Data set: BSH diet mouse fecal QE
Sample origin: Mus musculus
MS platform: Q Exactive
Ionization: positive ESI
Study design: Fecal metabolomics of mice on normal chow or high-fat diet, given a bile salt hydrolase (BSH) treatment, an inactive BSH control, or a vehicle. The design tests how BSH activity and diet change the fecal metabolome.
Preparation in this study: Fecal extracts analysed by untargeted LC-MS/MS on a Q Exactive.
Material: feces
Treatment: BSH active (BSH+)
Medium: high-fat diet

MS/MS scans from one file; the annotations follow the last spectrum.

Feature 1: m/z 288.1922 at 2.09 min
143.1181, 100% C7H15N2O+; 129.1024, 77% C6H13N2O+; 86.0967, 67% C5H12N+; 171.1131, 26% C8H15N2O2+; 157.0974, 24% C7H13N2O2+; 132.1021, 18% C6H14NO2+; 118.0864, 13% C5H12NO2+; 189.1237, 11% C8H17N2O3+ (loss of C5H9NO); 175.1080, 4%; 288.1934, 3% C13H26N3O4+ (precursor)
Feature 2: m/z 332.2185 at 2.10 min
173.1288, 100% C8H17N2O2+; 86.0967, 88% C5H12N+; 201.1237, 79% C9H17N2O3+; 187.1444, 63% C9H19N2O2+; 215.1395, 55% C10H19N2O3+; 233.1500, 53% C10H21N2O4+ (loss of C5H9NO); 128.1072, 46% C7H14NO+; 219.1344, 38% C9H19N2O4+; 142.1229, 28% C8H16NO+; 132.1021, 17% C6H14NO2+; 314.2079, 15% C15H28N3O4+ (loss of H2O); 152.1075, 12% C9H14NO+; 197.1286, 11% C10H17N2O2+; 183.1132, 10% C9H15N2O2+; 155.1181, 9% C8H15N2O+; 138.0916, 8% C8H12NO+; 169.1340, 8% C9H17N2O+; 118.0866, 8% C5H12NO2+; 101.0711, 6% C4H9N2O+; 125.1077, 6% C7H13N2+; 199.0218, 6%; 332.2173, 5% C15H30N3O5+ (precursor); 243.1347, 5% C11H19N2O4+ (loss of C4H11NO); 120.0810, 5% C8H10N+; 229.1183, 4% C10H17N2O4+; 156.0637, 4%; 111.0917, 4% C6H11N2+; 122.0270, 4%
Feature 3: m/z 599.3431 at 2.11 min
203.1029, 100% C8H15N2O4+; 183.1495, 26% C10H19N2O+; 413.2399, 20% C19H33N4O6+; 211.1444, 18% C11H19N2O2+; 284.1614, 12% C13H22N3O4+; 159.1129, 9% C7H15N2O2+; 102.0916, 8% C5H12NO+; 187.1084, 7% C8H15N2O3+; 86.0967, 6% C5H12N+; 229.1557, 5% C11H21N2O3+; 120.0814, 5% C8H10N+; 397.2457, 4%; 110.0720, 4%; 84.0815, 3%; 216.1240, 3%; 244.1318, 2%; 116.0713, 2%
Feature 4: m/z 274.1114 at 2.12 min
256.1006, 100% C12H18NO3S+ (loss of H2O); 86.0967, 89% C5H12N+; 197.0810, 79% C10H13O4+ (loss of C2H7NS); 257.0859, 73%; 105.0700, 72% C8H9+; 91.0544, 69% C7H7+; 151.0757, 68% C9H11O2+; 135.0805, 64% C9H11O+; 179.0705, 64% C10H11O3+ (loss of C2H9NOS); 133.0649, 54% C9H9O+; 76.0219, 45% C2H6NS+; 119.0494, 44% C8H7O+; 130.0654, 41% C9H8N+; 163.0754, 41% C10H11O2+; 146.1175, 40% C7H16NO2+; 161.0599, 35% C10H9O2+; 274.1110, 35% C12H20NO4S+ (precursor); 93.0702, 33% C7H9+; 137.0601, 29% C8H9O2+; 117.0699, 27% C9H9+; 77.0060, 23% C2H5OS+; 238.1446, 21%; 232.9773, 20%; 203.1395, 17%; 238.0903, 16% C12H16NO2S+ (loss of 2 H2O); 220.1328, 15%; 143.1181, 15%; 107.0856, 13% C8H11+
Feature 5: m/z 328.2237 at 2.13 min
213.1600, 100% C11H21N2O2+; 116.0708, 85% C5H10NO2+; 86.0966, 57% C5H12N+; 229.1552, 46% C11H21N2O3+ (loss of C5H9NO); 328.2235, 31% C16H30N3O4+ (precursor); 196.1334, 28% C11H18NO2+; 215.1395, 23% C10H19N2O3+; 183.1495, 18% C10H19N2O+; 169.1338, 16% C9H17N2O+; 100.0758, 13% C5H10NO+; 211.1447, 11% C11H19N2O2+; 167.1545, 10% C10H19N2+; 311.1970, 8% C16H27N2O4+ (loss of NH3); 197.1288, 7% C10H17N2O2+; 231.1709, 5% C11H23N2O3+ (loss of C5H7NO); 168.1386, 5% C10H18NO+; 120.0807, 3%; 185.1653, 3%; 195.1496, 2%; 97.0650, 2%; 112.0998, 2%
Feature 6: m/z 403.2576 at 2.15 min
86.0967, 100% C5H12N+; 143.1182, 21% C7H15N2O+; 171.1128, 13% C8H15N2O2+; 173.1287, 12% C8H17N2O2+; 215.1397, 12% C10H19N2O3+; 233.1488, 10%; 260.1401, 7%; 203.1390, 7% C9H19N2O3+; 385.2444, 7% C18H33N4O5+ (loss of H2O); 288.1345, 7%; 116.0708, 6% C5H10NO2+; 201.1234, 5% C9H17N2O3+; 302.1493, 4%; 217.1192, 4%; 187.0866, 4%; 129.0659, 4%; 284.1970, 4%; 159.0916, 3%; 239.1763, 3%; 224.0305, 3%; 120.0808, 3%; 254.1508, 3%; 199.1072, 3%; 132.0811, 3%; 110.0715, 3%; 130.0505, 3%; 188.0716, 3%; 272.1618, 2%
Feature 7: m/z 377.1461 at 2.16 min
377.1462, 100% C17H21N4O6+ (precursor); 243.0881, 82% C12H11N4O2+; 173.1289, 15%; 86.0966, 7%; 201.1233, 6%; 172.0869, 6% C10H10N3+; 359.1353, 5% C17H19N4O5+ (loss of H2O); 216.0771, 5% C11H10N3O2+; 99.0442, 4% C5H7O2+; 120.0812, 3%; 182.0818, 3%; 132.1018, 3%; 164.0710, 3%; 81.0337, 3% C5H5O+; 170.0927, 2%; 136.0760, 2%; 75.0444, 2% C3H7O2+
Feature 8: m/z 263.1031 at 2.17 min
157.0763, 100% C10H9N2+; 175.0869, 53% C10H11N2O+ (loss of C3H4O3); 221.0925, 29% C11H13N2O3+ (loss of C2H2O); 203.0818, 24% C11H11N2O2+ (loss of C2H4O2); 158.0603, 14% C10H8NO+; 245.0928, 13% C13H13N2O3+ (loss of H2O); 130.0654, 12% C9H8N+; 104.0530, 12%; 116.0708, 10% C5H10NO2+; 120.0810, 8% C8H10N+; 217.0977, 7% C12H13N2O2+ (loss of CH2O2); 263.1043, 6% C13H15N2O4+ (precursor); 132.1020, 5%; 199.0856, 3%; 132.0446, 2%
Feature 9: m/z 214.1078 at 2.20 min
93.0701, 100% C7H9+; 76.0397, 33% C2H6NO2+; 121.0650, 25% C8H9O+ (loss of C2H7NO3); 150.0917, 13% C9H12NO+ (loss of CH2O2 + H2O); 196.0971, 10% C10H14NO3+ (loss of H2O); 91.0544, 5% C7H7+; 97.0651, 5% C6H9O+; 139.0755, 3%; 79.0545, 3%; 146.0449, 3%; 100.0395, 3%; 128.0344, 3%; 95.0492, 3%; 95.0854, 3%
Feature 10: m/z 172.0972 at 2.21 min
172.0971, 100% C8H14NO3+ (precursor); 76.0397, 97% C2H6NO2+ (loss of C6H8O); 126.0916, 42% C7H12NO+ (loss of CH2O2); 97.0650, 11% C6H9O+ (loss of C2H5NO2); 83.0494, 6% C5H7O+ (loss of C3H7NO2); 130.9666, 5%; 154.1227, 5%; 154.0865, 4%; 148.9776, 4%; 109.1016, 2%
Feature 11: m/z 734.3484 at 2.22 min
159.0920, 100% C10H11N2+; 130.0653, 12% C9H8N+; 187.0868, 12% C11H11N2O+; 215.1396, 10% C10H19N2O3+; 244.1084, 9% C13H14N3O2+; 216.0970, 9%; 388.1615, 9%; 586.2283, 8%; 716.3372, 8% C32H46N9O10+ (loss of H2O); 386.2039, 8%; 233.1503, 7%; 734.3482, 7% C32H48N9O11+ (precursor); 273.1198, 7%; 329.1822, 7%; 132.0811, 6% C9H10N+; 457.1849, 6%; 172.0718, 6% C6H10N3O3+; 331.1401, 5%; 603.2516, 5% C26H35N8O9+; 502.2056, 5%; 188.1033, 5% C7H14N3O3+; 86.0968, 5% C5H12N+; 170.0602, 5% C11H8NO+; 330.1669, 5%; 485.1769, 4%; 717.3217, 4% C32H45N8O11+ (loss of NH3); 132.1021, 4% C6H14NO2+; 585.2422, 4% C26H33N8O8+
Feature 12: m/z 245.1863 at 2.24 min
146.1178, 100% C7H16NO2+ (loss of C5H9NO); 86.0966, 70% C5H12N+; 245.1861, 15% C12H25N2O3+ (precursor); 185.1650, 8% C10H21N2O+ (loss of C2H4O2); 132.1018, 5% C6H14NO2+; 149.0050, 3%; 91.0543, 2%; 209.1295, 2%

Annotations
1 (288.1922): Likely formula C13H25N3O4 ([M+H]+, ion C13H26N3O4+).
Possible structures for C13H25N3O4 [M+H]+ (probability): 0.10 Gly-Val-Leu, CC(C)CC(NC(=O)C(NC(=O)CN)C(C)C)C(=O)O; 0.08 Gly-Leu-Val, CC(C)CC(NC(=O)CN)C(=O)NC(C(=O)O)C(C)C; 0.07 Leu-Gly-Val, CC(C)CC(N)C(=O)NCC(=O)NC(C(=O)O)C(C)C; 0.06 Gly-Ile-Val, CCC(C)C(NC(=O)CN)C(=O)NC(C(=O)O)C(C)C; 0.05 Gly-Val-Ile, CCC(C)C(NC(=O)C(NC(=O)CN)C(C)C)C(=O)O; 0.64 none of these
2 (332.2185): Likely formula C15H29N3O5 ([M+H]+, ion C15H30N3O5+).
Possible structures for C15H29N3O5 [M+H]+ (probability): 0.08 Val-Thr-Ile, CCC(C)C(NC(=O)C(NC(=O)C(N)C(C)C)C(C)O)C(=O)O; 0.06 Val-Thr-Leu, CC(C)CC(NC(=O)C(NC(=O)C(N)C(C)C)C(C)O)C(=O)O; 0.86 none of these
3 (599.3431): Likely formula C27H46N6O9 ([M+H]+, ion C27H47N6O9+).
4 (274.1114): Ion formula C12H20NO4S+; adduct and structure open.
5 (328.2237): Likely formula C16H29N3O4 ([M+H]+, ion C16H30N3O4+). Likely class: Carboxylic acids and derivatives.
Possible structures for C16H29N3O4 [M+H]+ (probability): 0.15 Val-Leu-Pro, CC(C)CC(NC(=O)C(N)C(C)C)C(=O)N1CCCC1C(=O)O; 0.10 Val-Ile-Pro, CCC(C)C(NC(=O)C(N)C(C)C)C(=O)N1CCCC1C(=O)O; 0.05 Ile-Val-Pro, CCC(C)C(N)C(=O)NC(C(=O)N1CCCC1C(=O)O)C(C)C; 0.05 Leu-Val-Pro, CC(C)CC(N)C(=O)NC(C(=O)N1CCCC1C(=O)O)C(C)C; 0.65 none of these
6 (403.2576): Likely formula C18H34N4O6 ([M+H]+, ion C18H35N4O6+). Likely class: Polypeptides.
7 (377.1461): Formula C17H20N4O6, ion [M+H]+. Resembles Riboflavin (Cc1cc2nc3c(=O)[nH]c(=O)nc-3n(CC(O)C(O)C(O)CO)c2cc1C) but not peak for peak; possibly an isomer. Belongs to Organoheterocyclic compounds > Pteridines and derivatives.
8 (263.1031): Likely formula C13H14N2O4 ([M+H]+, ion C13H15N2O4+). Likely class: Indoles and derivatives.
Possible structures for C13H14N2O4 [M+H]+ (probability): 0.40 CC(=O)N1C(C(=O)O)CC2(O)c3ccccc3NC12; 0.16 2-acetamido-3-(2-oxo-1,3-dihydroindol-3-yl)propanoic acid, CC(=O)NC(CC1C(=O)Nc2ccccc21)C(=O)O; 0.44 none of these
9 (214.1078): Likely formula C10H15NO4 ([M+H]+, ion C10H16NO4+). Likely class: Carboxylic acids and derivatives.
10 (172.0972): Likely formula C8H13NO3 ([M+H]+, ion C8H14NO3+). Likely class: Carboxylic acids and derivatives.
11 (734.3484): Likely formula C32H47N9O11 ([M+H]+, ion C32H48N9O11+). Likely class: Polypeptides.
12 (245.1863): Likely formula C12H24N2O3 ([M+H]+, ion C12H25N2O3+). Likely class: Carboxylic acids and derivatives.
Possible structures for C12H24N2O3 [M+H]+ (probability): 0.12 COC(=O)C(CC(C)C)NC(=O)C(N)C(C)C; 0.88 none of these
